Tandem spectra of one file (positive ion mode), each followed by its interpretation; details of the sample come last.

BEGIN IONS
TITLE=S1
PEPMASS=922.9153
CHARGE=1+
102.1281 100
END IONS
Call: No annotation. Elutes at 17.7 min. Energy setting: 30.

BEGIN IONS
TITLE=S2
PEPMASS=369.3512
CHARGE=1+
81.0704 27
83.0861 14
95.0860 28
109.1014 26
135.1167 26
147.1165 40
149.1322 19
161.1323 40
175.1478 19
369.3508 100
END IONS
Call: Composition C27H45+; not identified further. Class: Steroids and steroid derivatives. Estimated probability 1.00. Elutes at 17.7 min. Energy setting: 30.
Ranked candidates: 18% Cholestan-3-One, CC(C)CCCC(C)C1CCC2C3CCC4CC(=O)CCC4(C)C3CCC12C as [M+H-H2O]+ | 7% 5-beta-cholestan-3-beta,6-beta-diol, CC(C)CCCC(C)C1CCC2C3CC(O)C4CC(O)CCC4(C)C3CCC12C as [M+H-2H2O]+ | 6% 5beta-cholestane-3alpha,7alpha-diol, CC(C)CCCC(C)C1CCC2C3C(O)CC4CC(O)CCC4(C)C3CCC12C as [M+H-2H2O]+ | 6% 5alpha-Hydroxycholesterol, CC(C)CCCC(C)C1CCC2C3CCC4(O)CC(O)CCC4(C)C3CCC12C as [M+H-2H2O]+ | 5% CC(C)CCCC(C)C1CCC2C3CCC4CC(O)CC(O)C4(C)C3CCC12C as [M+H-2H2O]+ | 58% other
Assigned peaks: 81.0704 C6H9+ | 83.0861 C6H11+ | 95.0860 C7H11+ | 109.1014 C8H13+ | 135.1167 C10H15+ | 147.1165 C11H15+ | 149.1322 C11H17+ | 161.1323 C12H17+ | 175.1478 C13H19+ loss of C14H26 | 369.3508 C27H45+ precursor

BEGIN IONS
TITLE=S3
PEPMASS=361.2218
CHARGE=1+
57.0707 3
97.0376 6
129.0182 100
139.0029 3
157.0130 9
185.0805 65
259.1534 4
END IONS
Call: Level 2: Tributyl citrate | C18H32O7 | [M+H]+ | CCCCOC(=O)CC(O)(CC(=O)OCCCC)C(=O)OCCCC. Belongs to Organic acids and derivatives > Carboxylic acids and derivatives. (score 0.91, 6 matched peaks). Elutes at 17.7 min. Energy setting: 30.
Assigned peaks: 57.0707 C4H9+ (piece *CCCC) | 129.0182 C5H5O4+ | 157.0130 C6H5O5+ | 185.0805 C9H13O4+ loss of C9H20O3

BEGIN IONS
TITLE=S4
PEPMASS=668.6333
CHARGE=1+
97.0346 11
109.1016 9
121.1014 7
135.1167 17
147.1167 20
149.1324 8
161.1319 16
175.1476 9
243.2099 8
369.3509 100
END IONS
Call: cholesteryl ester; CE 18:1; C45H78O2; [M+NH4]+. Double-bond position and branching are not determined. Elutes at 17.8 min. Energy setting: 30.
Assigned peaks: 109.1016 C8H13+ | 121.1014 C9H13+ | 135.1167 C10H15+ | 147.1167 C11H15+ | 149.1324 C11H17+ | 161.1319 C12H17+ | 175.1476 C13H19+

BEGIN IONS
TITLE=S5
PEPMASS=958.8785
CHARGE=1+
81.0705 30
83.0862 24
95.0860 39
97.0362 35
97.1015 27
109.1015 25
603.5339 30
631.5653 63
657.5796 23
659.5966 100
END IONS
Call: Level 3: TG 58:3 | C61H112O6 | [M+NH4]+. Elutes at 17.8 min. Energy setting: 30.
Assigned peaks: 81.0705 C6H9+ | 83.0862 C6H11+ | 95.0860 C7H11+ | 97.1015 C7H13+ | 109.1015 C8H13+

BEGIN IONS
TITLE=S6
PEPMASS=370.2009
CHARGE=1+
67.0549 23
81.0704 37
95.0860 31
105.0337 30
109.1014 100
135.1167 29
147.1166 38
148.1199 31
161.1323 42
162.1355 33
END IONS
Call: C22H28NO4+; most likely C22H24O4 as [M+NH4]+. No structure assigned. Class: Benzene and substituted derivatives. Estimated probability 0.96. Elutes at 17.9 min. Energy setting: 30.
Ranked candidates for C22H24O4 [M+NH4]+: 15% [4-(benzoyloxymethyl)cyclohexyl]methyl benzoate, O=C(OCC1CCC(COC(=O)c2ccccc2)CC1)c1ccccc1 | 5% O=C(OCC1CCCCC1COC(=O)c1ccccc1)c1ccccc1 (in silico) | 80% other
Assigned peaks: 67.0549 C5H7+ | 81.0704 C6H9+ | 95.0860 C7H11+ | 105.0337 C7H5O+ | 109.1014 C8H13+ | 135.1167 C10H15+ | 147.1166 C11H15+ | 161.1323 C12H17+

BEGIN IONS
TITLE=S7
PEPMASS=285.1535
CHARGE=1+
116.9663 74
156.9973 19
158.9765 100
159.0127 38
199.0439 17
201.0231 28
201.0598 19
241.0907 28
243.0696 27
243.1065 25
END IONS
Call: Not annotated. Elutes at 17.9 min. Energy setting: 30.

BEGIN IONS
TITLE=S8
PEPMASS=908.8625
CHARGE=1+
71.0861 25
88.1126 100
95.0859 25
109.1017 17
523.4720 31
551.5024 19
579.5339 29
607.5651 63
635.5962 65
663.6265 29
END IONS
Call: Composition C57H114NO6+; not identified further. Class: Glycerolipids. Estimated probability 1.00. Elutes at 17.9 min. Energy setting: 30.
Assigned peaks: 71.0861 C5H11+ | 95.0859 C7H11+ | 109.1017 C8H13+ | 523.4720 C33H63O4+

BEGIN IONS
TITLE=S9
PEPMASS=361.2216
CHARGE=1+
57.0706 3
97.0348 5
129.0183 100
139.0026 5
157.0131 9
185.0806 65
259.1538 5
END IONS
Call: Tributyl citrate, C18H32O7, [M+H]+, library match (level 2). SMILES CCCCOC(=O)CC(O)(CC(=O)OCCCC)C(=O)OCCCC. Class: Carboxylic acids and derivatives. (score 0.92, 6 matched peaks). Elutes at 17.9 min. Energy setting: 30.
Assigned peaks: 57.0706 C4H9+ (piece *CCCC) | 129.0183 C5H5O4+ | 157.0131 C6H5O5+ | 185.0806 C9H13O4+ loss of C9H20O3

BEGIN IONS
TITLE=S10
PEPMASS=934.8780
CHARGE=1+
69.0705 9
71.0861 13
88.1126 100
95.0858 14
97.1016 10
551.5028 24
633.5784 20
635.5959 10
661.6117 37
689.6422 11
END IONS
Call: Composition C59H116NO6+; not identified further. Class: Glycerolipids. Estimated probability 0.95. Elutes at 17.9 min. Energy setting: 30.
Assigned peaks: 69.0705 C5H9+ | 71.0861 C5H11+ | 95.0858 C7H11+ | 97.1016 C7H13+

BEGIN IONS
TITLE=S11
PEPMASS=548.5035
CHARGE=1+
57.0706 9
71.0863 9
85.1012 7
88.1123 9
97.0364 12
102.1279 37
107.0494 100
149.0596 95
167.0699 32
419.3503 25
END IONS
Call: Composition C35H66NO3+; not identified further. Class: Fatty Acyls. Estimated probability 0.99. Elutes at 17.9 min. Energy setting: 30.
Assigned peaks: 57.0706 C4H9+ | 71.0863 C5H11+ | 85.1012 C6H13+ | 107.0494 C7H7O+ | 149.0596 C9H9O2+ | 167.0699 C9H11O3+

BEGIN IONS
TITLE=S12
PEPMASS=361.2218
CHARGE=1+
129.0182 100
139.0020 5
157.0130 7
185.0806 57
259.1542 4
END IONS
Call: C18H32O7, seen as [M+H]+. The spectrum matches Tributyl citrate, CCCCOC(=O)CC(O)(CC(=O)OCCCC)C(=O)OCCCC (MSI level 2). Belongs to Carboxylic acids and derivatives. Elutes at 18.1 min. Energy setting: 30.
Assigned peaks: 129.0182 C5H5O4+ | 157.0130 C6H5O5+ | 185.0806 C9H13O4+ loss of C9H20O3

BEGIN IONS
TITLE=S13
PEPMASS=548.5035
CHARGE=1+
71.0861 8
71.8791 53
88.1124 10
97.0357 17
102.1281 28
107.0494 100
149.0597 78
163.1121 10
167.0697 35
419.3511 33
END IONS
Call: Composition C35H66NO3+; not identified further. Class: Fatty Acyls. Estimated probability 0.99. Elutes at 18.1 min. Energy setting: 30.
Assigned peaks: 71.0861 C5H11+ | 107.0494 C7H7O+ | 149.0597 C9H9O2+ | 163.1121 C11H15O+ | 167.0697 C9H11O3+

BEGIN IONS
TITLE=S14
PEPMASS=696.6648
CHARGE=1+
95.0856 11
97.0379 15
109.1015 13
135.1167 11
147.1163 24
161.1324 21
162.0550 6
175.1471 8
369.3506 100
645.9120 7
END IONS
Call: Lipid: CE 20:1 (C47H82O2, [M+NH4]+). Elutes at 18.2 min. Energy setting: 30.
Assigned peaks: 95.0856 C7H11+ | 109.1015 C8H13+ | 135.1167 C10H15+ | 147.1163 C11H15+ | 161.1324 C12H17+ | 162.0550 C9H8NO2+

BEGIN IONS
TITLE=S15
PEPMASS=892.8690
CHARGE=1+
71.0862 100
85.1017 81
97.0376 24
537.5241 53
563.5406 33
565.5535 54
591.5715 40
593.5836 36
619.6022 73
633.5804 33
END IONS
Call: Tentative composition C57H114NO5+. Elutes at 18.2 min. Energy setting: 30.
Assigned peaks: 71.0862 C5H11+ | 85.1017 C6H13+ | 537.5241 C35H69O3+ | 563.5406 C37H71O3+ | 591.5715 C39H75O3+ | 619.6022 C41H79O3+

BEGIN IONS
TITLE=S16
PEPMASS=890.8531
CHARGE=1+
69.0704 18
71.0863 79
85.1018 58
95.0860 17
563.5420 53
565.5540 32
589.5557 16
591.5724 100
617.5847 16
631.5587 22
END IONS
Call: Tentative composition C57H112NO5+. Elutes at 18.2 min. Energy setting: 30.
Assigned peaks: 69.0704 C5H9+ | 71.0863 C5H11+ | 85.1018 C6H13+ | 95.0860 C7H11+ | 563.5420 C37H71O3+ | 589.5557 C39H73O3+ | 591.5724 C39H75O3+

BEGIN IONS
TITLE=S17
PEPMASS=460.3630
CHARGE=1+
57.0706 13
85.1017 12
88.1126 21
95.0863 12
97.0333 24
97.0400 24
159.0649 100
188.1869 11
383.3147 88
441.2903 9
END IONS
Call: Composition C25H50NO6+; not identified further. Class: Glycerolipids. Estimated probability 0.97. Elutes at 18.2 min. Energy setting: 30.
Assigned peaks: 57.0706 C4H9+ | 85.1017 C6H13+ | 95.0863 C7H11+ | 159.0649 C7H11O4+

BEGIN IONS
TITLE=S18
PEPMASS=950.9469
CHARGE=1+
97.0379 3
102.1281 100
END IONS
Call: No confident match or formula. Elutes at 18.2 min. Energy setting: 30.

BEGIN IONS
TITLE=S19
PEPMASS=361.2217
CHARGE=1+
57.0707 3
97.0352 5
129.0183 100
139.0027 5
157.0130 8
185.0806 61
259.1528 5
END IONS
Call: C18H32O7, seen as [M+H]+. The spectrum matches Tributyl citrate, CCCCOC(=O)CC(O)(CC(=O)OCCCC)C(=O)OCCCC (MSI level 2). Class: Organic acids and derivatives / Carboxylic acids and derivatives. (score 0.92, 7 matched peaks). Elutes at 18.3 min. Energy setting: 30.
Assigned peaks: 57.0707 C4H9+ (piece *CCCC) | 129.0183 C5H5O4+ | 157.0130 C6H5O5+ | 185.0806 C9H13O4+ loss of C9H20O3

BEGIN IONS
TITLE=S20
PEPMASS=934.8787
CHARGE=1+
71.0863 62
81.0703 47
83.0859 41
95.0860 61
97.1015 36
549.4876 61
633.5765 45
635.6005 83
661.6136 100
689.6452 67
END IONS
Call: triacylglycerol; TG 56:1; C59H112O6; [M+NH4]+. Elutes at 18.3 min. Energy setting: 30.
Assigned peaks: 71.0863 C5H11+ | 81.0703 C6H9+ | 83.0859 C6H11+ | 95.0860 C7H11+ | 97.1015 C7H13+ | 549.4876 C35H65O4+ | 635.6005 C41H79O4+ | 661.6136 C43H81O4+ | 689.6452 C45H85O4+

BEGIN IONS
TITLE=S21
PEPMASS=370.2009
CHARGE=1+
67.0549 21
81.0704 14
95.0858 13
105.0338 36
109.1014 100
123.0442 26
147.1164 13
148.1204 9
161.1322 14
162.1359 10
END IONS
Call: C22H28NO4+; most likely C22H24O4 as [M+NH4]+. No structure assigned. Class: Benzene and substituted derivatives. Estimated probability 0.98. Elutes at 18.3 min. Energy setting: 30.
Ranked candidates for C22H24O4 [M+NH4]+: 19% [4-(benzoyloxymethyl)cyclohexyl]methyl benzoate, O=C(OCC1CCC(COC(=O)c2ccccc2)CC1)c1ccccc1 | 5% O=C(OCC1CCCCC1COC(=O)c1ccccc1)c1ccccc1 (in silico) | 76% other
Assigned peaks: 67.0549 C5H7+ | 81.0704 C6H9+ | 95.0858 C7H11+ | 105.0338 C7H5O+ | 109.1014 C8H13+ | 123.0442 C7H7O2+ | 147.1164 C11H15+ | 161.1322 C12H17+

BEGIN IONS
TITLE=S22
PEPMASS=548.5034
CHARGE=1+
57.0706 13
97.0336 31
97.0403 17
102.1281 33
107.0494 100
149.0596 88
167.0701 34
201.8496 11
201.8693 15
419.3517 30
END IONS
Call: Composition C35H66NO3+; not identified further. Class: Fatty Acyls. Estimated probability 0.99. Elutes at 18.3 min. Energy setting: 30.
Assigned peaks: 57.0706 C4H9+ | 107.0494 C7H7O+ | 149.0596 C9H9O2+ | 167.0701 C9H11O3+

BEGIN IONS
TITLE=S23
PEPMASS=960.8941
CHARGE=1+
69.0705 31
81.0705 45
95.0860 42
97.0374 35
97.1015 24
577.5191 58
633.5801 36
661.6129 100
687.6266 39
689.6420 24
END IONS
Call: triacylglycerol; TG 58:2; C61H114O6; [M+NH4]+. Elutes at 18.3 min. Energy setting: 30.
Assigned peaks: 69.0705 C5H9+ | 81.0705 C6H9+ | 95.0860 C7H11+ | 97.1015 C7H13+ | 577.5191 C37H69O4+ | 661.6129 C43H81O4+

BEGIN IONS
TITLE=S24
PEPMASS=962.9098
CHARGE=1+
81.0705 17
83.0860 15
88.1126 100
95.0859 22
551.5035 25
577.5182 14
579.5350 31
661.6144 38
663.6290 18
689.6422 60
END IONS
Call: Composition C61H120NO6+; not identified further. Class: Glycerolipids. Estimated probability 0.98. Elutes at 18.4 min. Energy setting: 30.
Assigned peaks: 81.0705 C6H9+ | 83.0860 C6H11+ | 95.0859 C7H11+ | 551.5035 C35H67O4+ | 579.5350 C37H71O4+ | 661.6144 C43H81O4+ | 663.6290 C43H83O4+

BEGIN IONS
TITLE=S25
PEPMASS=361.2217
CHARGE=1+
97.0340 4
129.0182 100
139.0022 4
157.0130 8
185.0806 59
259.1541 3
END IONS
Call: Level 2: Tributyl citrate | C18H32O7 | [M+H]+ | CCCCOC(=O)CC(O)(CC(=O)OCCCC)C(=O)OCCCC. Class: Organic acids and derivatives > Carboxylic acids and derivatives. Elutes at 18.5 min. Energy setting: 30.
Assigned peaks: 129.0182 C5H5O4+ | 157.0130 C6H5O5+ | 185.0806 C9H13O4+ loss of C9H20O3

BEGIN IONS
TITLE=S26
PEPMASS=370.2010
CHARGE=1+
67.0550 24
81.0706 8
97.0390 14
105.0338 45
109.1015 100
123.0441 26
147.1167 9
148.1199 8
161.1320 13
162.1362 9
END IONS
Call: C22H28NO4+; most likely C22H24O4 as [M+NH4]+. No structure assigned. Class: Benzene and substituted derivatives. Estimated probability 0.97. Elutes at 18.5 min. Energy setting: 30.
Ranked candidates for C22H24O4 [M+NH4]+: 19% [4-(benzoyloxymethyl)cyclohexyl]methyl benzoate, O=C(OCC1CCC(COC(=O)c2ccccc2)CC1)c1ccccc1 | 5% O=C(OCC1CCCCC1COC(=O)c1ccccc1)c1ccccc1 (in silico) | 76% other
Assigned peaks: 67.0550 C5H7+ | 81.0706 C6H9+ | 105.0338 C7H5O+ | 109.1015 C8H13+ | 123.0441 C7H7O2+ | 147.1167 C11H15+ | 161.1320 C12H17+

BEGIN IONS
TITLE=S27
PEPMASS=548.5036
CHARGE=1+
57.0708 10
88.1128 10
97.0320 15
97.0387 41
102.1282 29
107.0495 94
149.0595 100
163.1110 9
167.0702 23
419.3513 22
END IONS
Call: Composition C35H66NO3+; not identified further. Class: Fatty Acyls. Estimated probability 0.99. Elutes at 18.5 min. Energy setting: 30.
Assigned peaks: 57.0708 C4H9+ | 107.0495 C7H7O+ | 149.0595 C9H9O2+ | 167.0702 C9H11O3+

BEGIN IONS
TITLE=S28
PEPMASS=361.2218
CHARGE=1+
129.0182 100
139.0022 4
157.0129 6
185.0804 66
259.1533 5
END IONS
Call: Neutral formula C18H32O7 ([M+H]+); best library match Tributyl citrate, SMILES CCCCOC(=O)CC(O)(CC(=O)OCCCC)C(=O)OCCCC. (Carboxylic acids and derivatives). Elutes at 18.7 min. Energy setting: 30.
Assigned peaks: 129.0182 C5H5O4+ | 157.0129 C6H5O5+ | 185.0804 C9H13O4+ loss of C9H20O3

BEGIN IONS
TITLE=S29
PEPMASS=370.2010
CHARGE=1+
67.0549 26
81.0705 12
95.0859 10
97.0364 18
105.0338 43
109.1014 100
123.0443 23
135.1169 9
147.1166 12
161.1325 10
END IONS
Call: C22H28NO4+; most likely C22H24O4 as [M+NH4]+. No structure assigned. Class: Benzene and substituted derivatives. Estimated probability 0.98. Elutes at 18.7 min. Energy setting: 30.
Ranked candidates for C22H24O4 [M+NH4]+: 19% [4-(benzoyloxymethyl)cyclohexyl]methyl benzoate, O=C(OCC1CCC(COC(=O)c2ccccc2)CC1)c1ccccc1 | 5% O=C(OCC1CCCCC1COC(=O)c1ccccc1)c1ccccc1 (in silico) | 76% other
Assigned peaks: 67.0549 C5H7+ | 81.0705 C6H9+ | 95.0859 C7H11+ | 105.0338 C7H5O+ | 109.1014 C8H13+ | 123.0443 C7H7O2+ | 135.1169 C10H15+ | 147.1166 C11H15+ | 161.1325 C12H17+

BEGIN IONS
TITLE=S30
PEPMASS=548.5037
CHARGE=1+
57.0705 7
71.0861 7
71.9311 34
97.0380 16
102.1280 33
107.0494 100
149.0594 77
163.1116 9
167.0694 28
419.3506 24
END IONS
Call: Composition C35H66NO3+; not identified further. Class: Fatty Acyls. Estimated probability 0.99. Elutes at 18.7 min. Energy setting: 30.
Assigned peaks: 57.0705 C4H9+ | 71.0861 C5H11+ | 107.0494 C7H7O+ | 149.0594 C9H9O2+ | 163.1116 C11H15O+

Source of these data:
Species: Mus musculus
MS platform: Thermo Q Exactive Plus Orbitrap
Material: Neuro2A cells
Method: positive ionization, reversed phase lipidomics
Time: 48 hours after transfection
Strain: N2A Piezo1 knockout cell line
Sample: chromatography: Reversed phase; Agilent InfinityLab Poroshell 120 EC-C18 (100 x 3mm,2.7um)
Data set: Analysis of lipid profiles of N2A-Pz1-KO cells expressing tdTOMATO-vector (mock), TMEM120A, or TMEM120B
